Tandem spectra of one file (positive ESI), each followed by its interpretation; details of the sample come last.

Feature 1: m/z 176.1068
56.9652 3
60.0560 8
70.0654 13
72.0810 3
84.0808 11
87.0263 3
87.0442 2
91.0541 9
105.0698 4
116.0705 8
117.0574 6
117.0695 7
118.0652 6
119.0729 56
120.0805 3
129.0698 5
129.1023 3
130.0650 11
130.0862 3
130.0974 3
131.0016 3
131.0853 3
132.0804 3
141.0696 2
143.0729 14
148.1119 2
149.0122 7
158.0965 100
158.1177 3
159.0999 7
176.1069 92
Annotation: The ion is C11H14NO+. Confidence 1.00. Retention 34 s.
Fragment ions: 70.0654: C4H8N+; 84.0808: C5H10N+; 91.0541: C7H7+; 117.0695: C9H9+; 118.0652: C8H8N+; 119.0729: C8H9N+•; 129.0698: C10H9+; 130.0650: C9H8N+; 143.0729: C10H9N+•; 158.0965: C11H12N+; 176.1069: C11H14NO+ (precursor)

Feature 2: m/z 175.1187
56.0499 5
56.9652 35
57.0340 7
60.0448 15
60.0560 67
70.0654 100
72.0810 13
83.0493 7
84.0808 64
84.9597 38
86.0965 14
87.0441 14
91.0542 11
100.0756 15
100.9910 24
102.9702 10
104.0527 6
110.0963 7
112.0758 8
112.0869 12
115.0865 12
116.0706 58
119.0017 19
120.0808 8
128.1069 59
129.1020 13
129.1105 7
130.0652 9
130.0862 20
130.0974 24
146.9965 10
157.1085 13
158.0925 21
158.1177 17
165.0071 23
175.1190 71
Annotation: The ion is C6H15N4O2+. Class: Carboxylic acids and derivatives. Confidence 1.00. Retention 48 s.
Fragment ions: 56.0499: C3H6N+; 57.0340: C3H5O+; 60.0448: C2H6NO+; 70.0654: C4H8N+; 72.0810: C4H10N+; 84.0808: C5H10N+; 86.0965: C5H12N+; 87.0441: C4H7O2+; 100.0756: C5H10NO+; 112.0869: C5H10N3+; 115.0865: C5H11N2O+; 116.0706: C5H10NO2+; 130.0974: C5H12N3O+; 157.1085: C6H13N4O+; 158.0925: C6H12N3O2+; 175.1190: C6H15N4O2+ (precursor)

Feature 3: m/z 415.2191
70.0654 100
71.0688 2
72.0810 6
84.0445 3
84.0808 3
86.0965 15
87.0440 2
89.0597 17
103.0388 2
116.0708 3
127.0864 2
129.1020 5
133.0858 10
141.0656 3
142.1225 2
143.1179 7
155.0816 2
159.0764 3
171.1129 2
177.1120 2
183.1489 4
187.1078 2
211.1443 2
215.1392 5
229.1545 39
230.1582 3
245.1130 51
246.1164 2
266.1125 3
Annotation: Ion C18H31N4O7+, likely [M+H]+ of C18H30N4O7; structure open. Confidence 0.96. Retention 106 s.
Fragment ions: 70.0654: C4H8N+; 72.0810: C4H10N+; 86.0965: C5H12N+; 89.0597: C4H9O2+; 129.1020: C6H13N2O+; 143.1179: C7H15N2O+; 215.1392: C10H19N2O3+; 229.1545: C11H21N2O3+; 245.1130: C10H17N2O5+

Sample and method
Source: Homo sapiens
Acquired on: Q Exactive
Study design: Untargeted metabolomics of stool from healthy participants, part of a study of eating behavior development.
Clinical group: healthy
Material: stool
Extract: ethanol-water (9:1)
Method: C18 RP-UHPLC, Q Exactive, positive mode
Dataset: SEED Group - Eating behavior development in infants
